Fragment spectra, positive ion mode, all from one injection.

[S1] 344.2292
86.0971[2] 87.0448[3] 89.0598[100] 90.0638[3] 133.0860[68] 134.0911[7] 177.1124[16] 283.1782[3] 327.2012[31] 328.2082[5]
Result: Best structure, with high confidence: heptaethylene glycol, OCCOCCOCCOCCOCCOCCOCCO (C14H30O8, [M+NH4]+). Class: Organooxygen compounds. RT 1.8 min.
Candidates for C14H30O8 [M+NH4]+, with the chance of each: heptaethylene glycol, OCCOCCOCCOCCOCCOCCOCCO 0.96; something else 0.04
Fragment ions: 89.0598: C4H9O2+ (piece *CCOCCO); 133.0860: C6H13O3+ (piece *CCOCCOCCO); 177.1124: C8H17O4+ (piece *CCOCCOCCOCCO); 327.2012: C14H31O8+ (NH3 lost)

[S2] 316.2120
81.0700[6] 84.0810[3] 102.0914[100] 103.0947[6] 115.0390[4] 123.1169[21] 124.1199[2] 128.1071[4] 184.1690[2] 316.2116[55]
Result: C16H30NO5+; most likely C16H29NO5 as [M+H]+. No structure assigned. Class: Fatty Acyls. RT 1.8 min.
Candidates for C16H29NO5 [M+H]+, with the chance of each: COC(=O)CCC(=O)OCCN1C(C)(C)CC(O)CC1(C)C 0.11; CC1(C)CC(OC(=O)CCCC(=O)O)CC(C)(C)N1CCO (in silico) 0.03; COC(=O)CCC(=O)OC1CC(C)(C)N(CCO)C(C)(C)C1 (in silico) 0.03; something else 0.83
Fragment ions: 81.0700: C6H9+; 102.0914: C5H12NO+; 123.1169: C9H15+ (C7H15NO5 lost); 316.2116: C16H30NO5+ precursor

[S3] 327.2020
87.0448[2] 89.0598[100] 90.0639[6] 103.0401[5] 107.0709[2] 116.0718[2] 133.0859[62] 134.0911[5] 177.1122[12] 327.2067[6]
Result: Best structure, with high confidence: heptaethylene glycol, OCCOCCOCCOCCOCCOCCOCCO (C14H30O8, [M+H]+). Class: Organooxygen compounds. RT 1.8 min.
Candidates for C14H30O8 [M+H]+, with the chance of each: heptaethylene glycol, OCCOCCOCCOCCOCCOCCOCCO 0.95; something else 0.05
Fragment ions: 89.0598: C4H9O2+ (piece *CCOCCO); 133.0859: C6H13O3+ (piece *CCOCCOCCO); 177.1122: C8H17O4+ (piece *CCOCCOCCOCCO)

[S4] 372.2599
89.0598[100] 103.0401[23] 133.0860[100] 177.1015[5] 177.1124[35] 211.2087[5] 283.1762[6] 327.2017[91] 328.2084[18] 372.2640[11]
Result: C16H38NO8+; most likely C16H34O8 as [M+NH4]+. No structure assigned. Class: Organooxygen compounds. RT 1.8 min.
Candidates for C16H34O8 [M+NH4]+, with the chance of each: CCOCCOCCOCCOCCOCCOCCOCCO 0.20; something else 0.80
Fragment ions: 89.0598: C4H9O2+; 133.0860: C6H13O3+; 177.1124: C8H17O4+ (C8H21NO4 lost); 283.1762: C12H27O7+ (C4H11NO lost); 327.2017: C14H31O8+ (C2H7N lost)

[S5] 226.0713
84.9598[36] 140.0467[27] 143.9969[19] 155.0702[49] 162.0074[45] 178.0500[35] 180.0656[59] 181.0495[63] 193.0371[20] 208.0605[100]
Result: C10H12NO5+; most likely C10H11NO5 as [M+H]+. No structure assigned. RT 1.9 min.
Fragment ions: 140.0467: C7H8O3+•; 155.0702: C8H11O3+ (C2HNO2 lost); 178.0500: C9H8NO3+ (CH4O2 lost); 180.0656: C9H10NO3+ (CH2O2 lost); 181.0495: C9H9O4+ (CH3NO lost); 193.0371: C9H7NO4+•; 208.0605: C10H10NO4+ (H2O lost)

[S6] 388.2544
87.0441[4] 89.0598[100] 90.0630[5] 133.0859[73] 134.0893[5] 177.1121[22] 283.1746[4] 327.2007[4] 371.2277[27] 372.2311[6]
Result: Best structure, with high confidence: Octaethylene glycol, OCCOCCOCCOCCOCCOCCOCCOCCO (C16H34O9, [M+NH4]+). Class: Organooxygen compounds. RT 2.0 min.
Candidates for C16H34O9 [M+NH4]+, with the chance of each: Octaethylene glycol, OCCOCCOCCOCCOCCOCCOCCOCCO 0.90; something else 0.10
Fragment ions: 89.0598: C4H9O2+ (piece *CCOCCO); 133.0859: C6H13O3+ (piece *CCOCCOCCO); 177.1121: C8H17O4+ (piece *CCOCCOCCOCCO); 371.2277: C16H35O9+ (NH3 lost)

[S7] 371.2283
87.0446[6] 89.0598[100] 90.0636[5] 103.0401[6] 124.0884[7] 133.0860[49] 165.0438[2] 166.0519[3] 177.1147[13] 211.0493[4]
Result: Best structure, with high confidence: Octaethylene glycol, OCCOCCOCCOCCOCCOCCOCCOCCO (C16H34O9, [M+H]+). Class: Organooxygen compounds. RT 2.0 min.
Candidates for C16H34O9 [M+H]+, with the chance of each: Octaethylene glycol, OCCOCCOCCOCCOCCOCCOCCOCCO 0.90; something else 0.10
Fragment ions: 87.0446: C4H7O2+; 89.0598: C4H9O2+ (piece *CCOCCO); 133.0860: C6H13O3+ (piece *CCOCCOCCO)

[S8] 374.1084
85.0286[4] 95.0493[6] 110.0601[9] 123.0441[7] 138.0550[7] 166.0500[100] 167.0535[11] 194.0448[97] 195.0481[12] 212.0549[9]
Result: C15H19NO10, [M+H]+: DIMBOA + O-Hex or an isomer (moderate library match). COc1ccc2c(c1)OC(OC1OC(CO)C(O)C(O)C1O)C(=O)N2O. Class: Organic oxygen compounds / Organooxygen compounds. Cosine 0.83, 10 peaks. RT 2.0 min.
Fragment ions: 85.0286: C4H5O2+; 95.0493: C6H7O+; 110.0601: C6H8NO+; 138.0550: C7H8NO2+; 166.0500: C8H8NO3+; 194.0448: C9H8NO4+ (C6H12O6 lost); 212.0549: C9H10NO5+ (C6H10O5 lost)

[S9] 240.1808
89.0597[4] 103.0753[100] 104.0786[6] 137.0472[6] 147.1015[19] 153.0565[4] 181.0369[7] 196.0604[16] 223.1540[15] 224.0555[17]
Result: Best structure, with high confidence: Tetraglyme, COCCOCCOCCOCCOC (C10H22O5, [M+NH4]+). Class: Organooxygen compounds. RT 2.0 min.
Candidates for C10H22O5 [M+NH4]+, with the chance of each: Tetraglyme, COCCOCCOCCOCCOC 0.98; something else 0.02
Fragment ions: 103.0753: C5H11O2+ (piece *CCOCCOC); 147.1015: C7H15O3+ (piece *CCOCCOCCOC); 223.1540: C10H23O5+ (NH3 lost)

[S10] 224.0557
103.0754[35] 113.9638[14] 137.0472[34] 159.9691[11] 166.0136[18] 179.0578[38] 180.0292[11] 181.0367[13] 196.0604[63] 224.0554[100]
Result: The ion is C10H10NO5+. May be an in-source fragment. RT 2.0 min.
Fragment ions: 137.0472: C7H7NO2+•; 166.0136: C7H4NO4+ (C3H6O lost); 179.0578: C9H9NO3+•; 180.0292: C8H6NO4+ (C2H4O lost); 181.0367: C8H7NO4+•; 196.0604: C9H10NO4+ (CO lost); 224.0554: C10H10NO5+ precursor

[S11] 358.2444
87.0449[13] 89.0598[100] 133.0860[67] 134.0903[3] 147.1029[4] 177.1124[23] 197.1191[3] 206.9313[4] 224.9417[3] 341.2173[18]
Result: C15H36NO8+; most likely C15H32O8 as [M+NH4]+. No structure assigned. Class: Organooxygen compounds. RT 2.0 min.
Candidates for C15H32O8 [M+NH4]+, with the chance of each: COCCOCCOCCOCCOCCOCCOCCO 0.30; OCCCOCCOCCOCCOCCOCCOCCO 0.19; CC(O)COCCOCCOCCOCCOCCOCCO 0.17; CC(CO)OCCOCCOCCOCCOCCOCCO (in silico) 0.03; something else 0.31
Fragment ions: 87.0449: C4H7O2+; 89.0598: C4H9O2+; 133.0860: C6H13O3+; 177.1124: C8H17O4+ (C7H19NO4 lost); 341.2173: C15H33O8+ (NH3 lost)

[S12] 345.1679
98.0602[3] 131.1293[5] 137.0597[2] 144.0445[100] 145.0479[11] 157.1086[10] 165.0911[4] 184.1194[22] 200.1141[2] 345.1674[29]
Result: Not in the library, but it fragments like N-[4-[[2-(hydroxyamino)-2-iminoethanimidoyl]amino]butyl]-2-(1-hydroxyindol-3-yl)-2-oxoacetamide (N=C(NCCCCNC(=O)C(=O)c1cn(O)c2ccccc12)C(N)=NO) offset by -15.9949 = -O. So [M+H]+ of C16H20N6O3. The scaffold is a hypothesis. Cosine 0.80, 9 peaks. RT 2.1 min.
Fragment ions: 131.1293: C5H15N4+; 144.0445: C9H6NO+; 157.1086: C6H13N4O+ (C10H8N2O2 lost); 184.1194: C7H14N5O+ (C9H7NO2 lost); 200.1141: C7H14N5O2+ (C9H7NO lost); 345.1674: C16H21N6O3+ precursor

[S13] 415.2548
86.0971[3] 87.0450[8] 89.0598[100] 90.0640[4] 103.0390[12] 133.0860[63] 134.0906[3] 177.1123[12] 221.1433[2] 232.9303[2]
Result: Tentative: Nonaethylene glycol (C18H38O10, [M+H]+), OCCOCCOCCOCCOCCOCCOCCOCCOCCO, or a close isomer. (Organic oxygen compounds / Organooxygen compounds). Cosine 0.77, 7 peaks. RT 2.1 min.
Fragment ions: 87.0450: C4H7O2+; 89.0598: C4H9O2+; 133.0860: C6H13O3+; 177.1123: C8H17O4+

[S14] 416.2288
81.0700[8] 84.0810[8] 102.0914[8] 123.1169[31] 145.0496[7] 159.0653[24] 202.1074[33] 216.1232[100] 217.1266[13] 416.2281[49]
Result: C20H34NO8+; most likely C20H33NO8 as [M+H]+. No structure assigned. RT 2.2 min.
Candidates for C20H33NO8 [M+H]+, with the chance of each: COC(=O)CCC(=O)OCCN1C(C)(C)CC(OC(=O)CCC(=O)O)CC1(C)C (in silico) 0.17; something else 0.83
Fragment ions: 81.0700: C6H9+; 84.0810: C5H10N+; 102.0914: C5H12NO+; 123.1169: C9H15+; 145.0496: C6H9O4+; 159.0653: C7H11O4+; 202.1074: C9H16NO4+; 216.1232: C10H18NO4+; 416.2281: C20H34NO8+ precursor

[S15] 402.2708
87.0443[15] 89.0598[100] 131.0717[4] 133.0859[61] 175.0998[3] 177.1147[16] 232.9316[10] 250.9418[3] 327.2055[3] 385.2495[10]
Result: C17H40NO9+; most likely C17H36O9 as [M+NH4]+. No structure assigned. Class: Organooxygen compounds. RT 2.2 min.
Candidates for C17H36O9 [M+NH4]+, with the chance of each: COCCOCCOCCOCCOCCOCCOCCOCCO 0.23; OCCOCCOCCOCCCOCCOCCOCCOCCO (in silico) 0.06; OCCOCCOCCCOCCOCCOCCOCCOCCO (in silico) 0.03; something else 0.68
Fragment ions: 87.0443: C4H7O2+; 89.0598: C4H9O2+; 133.0859: C6H13O3+; 177.1147: C11H15NO+•

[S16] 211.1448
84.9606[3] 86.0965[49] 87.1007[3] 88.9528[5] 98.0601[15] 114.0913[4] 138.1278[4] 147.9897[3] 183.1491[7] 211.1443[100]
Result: C11H19N2O2+; most likely C11H18N2O2 as [M+H]+. No structure assigned. RT 2.2 min.
Candidates for C11H18N2O2 [M+H]+, with the chance of each: Cyclo(proline-leucine), CC(C)CC1NC(=O)C2CCCN2C1=O 0.12; something else 0.88
Fragment ions: 86.0965: C5H12N+ (C6H7NO2 lost); 98.0601: C5H8NO+ (C6H11NO lost); 114.0913: C6H12NO+ (C5H7NO lost); 138.1278: C9H16N+ (C2H3NO2 lost); 183.1491: C10H19N2O+ (CO lost); 211.1443: C11H19N2O2+ precursor

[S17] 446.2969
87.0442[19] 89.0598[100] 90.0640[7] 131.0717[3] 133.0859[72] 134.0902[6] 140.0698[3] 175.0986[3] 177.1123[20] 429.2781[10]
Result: C19H44NO10+; most likely C19H40O10 as [M+NH4]+. No structure assigned. Class: Organooxygen compounds. RT 2.3 min.
Candidates for C19H40O10 [M+NH4]+, with the chance of each: CC(O)COCCOCCOCCOCCOCCOCCOCCOCCO 0.27; CC(CO)OCCOCCOCCOCCOCCOCCOCCOCCO (in silico) 0.09; nonaethylene glycol monomethyl ether, COCCOCCOCCOCCOCCOCCOCCOCCOCCO 0.07; OCCCOCCOCCOCCOCCOCCOCCOCCOCCO (in silico) 0.04; something else 0.53
Fragment ions: 87.0442: C4H7O2+; 89.0598: C4H9O2+; 133.0859: C6H13O3+; 177.1123: C8H17O4+

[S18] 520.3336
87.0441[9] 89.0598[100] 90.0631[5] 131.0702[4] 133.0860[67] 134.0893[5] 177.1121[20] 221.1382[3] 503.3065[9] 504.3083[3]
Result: Putatively undecaethylene glycol (C22H46O12, [M+NH4]+): OCCOCCOCCOCCOCCOCCOCCOCCOCCOCCOCCO. Class: Organic oxygen compounds > Organooxygen compounds. RT 2.3 min.
Fragment ions: 87.0441: C4H7O2+; 89.0598: C4H9O2+ (piece *CCOCCO); 131.0702: C6H11O3+; 133.0860: C6H13O3+ (piece *CCOCCOCCO); 177.1121: C8H17O4+ (piece *CCOCCOCCOCCO); 221.1382: C10H21O5+ (piece *CCOCCOCCOCCOCCO); 503.3065: C22H47O12+ (NH3 lost)

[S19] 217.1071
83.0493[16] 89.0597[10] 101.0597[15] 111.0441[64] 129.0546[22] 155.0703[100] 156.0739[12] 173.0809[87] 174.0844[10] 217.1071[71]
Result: The ion is C10H17O5+. RT 2.3 min.
Fragment ions: 83.0493: C5H7O+ (C5H10O4 lost); 89.0597: C4H9O2+ (C6H8O3 lost); 101.0597: C5H9O2+ (C5H8O3 lost); 111.0441: C6H7O2+ (C4H10O3 lost); 129.0546: C6H9O3+ (C4H8O2 lost); 155.0703: C8H11O3+ (C2H6O2 lost); 173.0809: C8H13O4+ (C2H4O lost); 217.1071: C10H17O5+ precursor

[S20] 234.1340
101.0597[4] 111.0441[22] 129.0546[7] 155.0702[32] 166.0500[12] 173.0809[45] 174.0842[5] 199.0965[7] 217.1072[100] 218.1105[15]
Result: The ion is C10H20NO5+. RT 2.3 min.
Fragment ions: 101.0597: C5H9O2+ (C5H11NO3 lost); 111.0441: C6H7O2+ (C4H13NO3 lost); 129.0546: C6H9O3+ (C4H11NO2 lost); 155.0702: C8H11O3+ (C2H9NO2 lost); 173.0809: C8H13O4+ (C2H7NO lost); 199.0965: C10H15O4+ (H2O + NH3 lost); 217.1072: C10H17O5+ (NH3 lost)

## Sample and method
Organism: Zea mays
Mass spectrometer: Q-Exactive
Preparation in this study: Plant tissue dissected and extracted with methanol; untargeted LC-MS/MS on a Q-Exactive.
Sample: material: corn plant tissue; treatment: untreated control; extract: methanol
Study: Corn-Bacillus Interaction V
Keywords: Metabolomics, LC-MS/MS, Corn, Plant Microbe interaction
